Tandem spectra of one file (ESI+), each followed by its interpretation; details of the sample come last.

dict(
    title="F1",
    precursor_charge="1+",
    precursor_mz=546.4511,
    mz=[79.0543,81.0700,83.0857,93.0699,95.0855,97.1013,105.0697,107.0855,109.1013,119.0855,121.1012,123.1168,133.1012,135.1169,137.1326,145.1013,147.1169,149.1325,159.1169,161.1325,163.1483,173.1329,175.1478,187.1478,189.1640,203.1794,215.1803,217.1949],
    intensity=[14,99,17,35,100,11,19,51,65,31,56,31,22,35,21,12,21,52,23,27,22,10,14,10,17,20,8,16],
    assignment=["C6H7+","C6H9+","C6H11+","C7H9+","C7H11+","C7H13+","C8H9+","C8H11+","C8H13+","C9H11+","C9H13+","C9H15+","C10H13+","C10H15+","C10H17+","C11H13+","C11H15+","C11H17+","C12H15+","C12H17+","C12H19+","C13H17+","C13H19+","C14H19+","C14H21+","C15H23+","C16H23+","C16H25+"]
)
Precursor ion composition C34H60NO4+; no structure assigned. Eluted at 11.2 min.

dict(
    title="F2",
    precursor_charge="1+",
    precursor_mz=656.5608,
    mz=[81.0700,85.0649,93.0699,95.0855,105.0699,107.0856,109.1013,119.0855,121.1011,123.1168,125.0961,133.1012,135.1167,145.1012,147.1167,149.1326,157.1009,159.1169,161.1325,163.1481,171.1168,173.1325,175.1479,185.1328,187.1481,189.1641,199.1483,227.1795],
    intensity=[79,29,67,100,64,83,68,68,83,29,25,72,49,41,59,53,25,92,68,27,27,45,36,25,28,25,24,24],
    assignment=["C6H9+","C5H9O+","C7H9+","C7H11+","C8H9+","C8H11+","C8H13+","C9H11+","C9H13+","C9H15+","C8H13O+","C10H13+","C10H15+","C11H13+","C11H15+","C11H17+","C12H13+","C12H15+","C12H17+","C12H19+","C13H15+","C13H17+","C13H19+","C14H17+","C14H19+","C14H21+","C15H19+","C17H23+"]
)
Likely formula C42H70O4 ([M+NH4]+, ion C42H74NO4+). (p = 0.80). Eluted at 11.0 min.

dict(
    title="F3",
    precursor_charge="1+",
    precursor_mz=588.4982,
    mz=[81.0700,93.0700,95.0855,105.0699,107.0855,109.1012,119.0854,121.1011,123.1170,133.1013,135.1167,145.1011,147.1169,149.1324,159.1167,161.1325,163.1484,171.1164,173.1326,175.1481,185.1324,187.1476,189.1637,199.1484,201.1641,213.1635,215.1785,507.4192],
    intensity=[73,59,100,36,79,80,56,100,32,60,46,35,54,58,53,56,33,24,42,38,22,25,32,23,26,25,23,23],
    assignment=["C6H9+","C7H9+","C7H11+","C8H9+","C8H11+","C8H13+","C9H11+","C9H13+","C9H15+","C10H13+","C10H15+","C11H13+","C11H15+","C11H17+","C12H15+","C12H17+","C12H19+","C13H15+","C13H17+","C13H19+","C14H17+","C14H19+","C14H21+","C15H19+","C15H21+","C16H21+","C16H23+","C35H55O2+"]
)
Ion formula probably C37H66NO4+. (p = 0.78). Eluted at 11.1 min.

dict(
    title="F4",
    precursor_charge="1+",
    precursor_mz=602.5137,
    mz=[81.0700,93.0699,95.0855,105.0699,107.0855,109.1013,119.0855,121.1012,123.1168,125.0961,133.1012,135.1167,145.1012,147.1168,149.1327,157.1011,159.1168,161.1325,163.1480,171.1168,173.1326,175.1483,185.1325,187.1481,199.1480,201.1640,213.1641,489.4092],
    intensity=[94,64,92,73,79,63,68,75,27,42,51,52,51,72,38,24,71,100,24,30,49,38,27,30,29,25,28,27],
    assignment=["C6H9+","C7H9+","C7H11+","C8H9+","C8H11+","C8H13+","C9H11+","C9H13+","C9H15+","C8H13O+","C10H13+","C10H15+","C11H13+","C11H15+","C11H17+","C12H13+","C12H15+","C12H17+","C12H19+","C13H15+","C13H17+","C13H19+","C14H17+","C14H19+","C15H19+","C15H21+","C16H21+","C35H53O+"]
)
Ion formula probably C38H68NO4+. (p = 0.51). Eluted at 11.0 min.

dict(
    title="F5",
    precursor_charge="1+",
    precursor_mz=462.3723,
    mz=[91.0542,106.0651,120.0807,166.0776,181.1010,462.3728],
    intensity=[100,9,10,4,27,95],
    assignment=["C7H7+","C7H8N+","C8H10N+","","C14H13+","precursor"]
)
Ion formula C32H48NO+; adduct and structure open. (p = 1.00). Eluted at 11.0 min.

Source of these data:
Source given for the study: environmental samples
MS platform: Q Exactive
Sample: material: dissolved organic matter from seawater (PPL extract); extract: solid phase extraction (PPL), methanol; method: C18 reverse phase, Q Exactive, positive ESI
Title: Lab ETNP 2017 and 2018
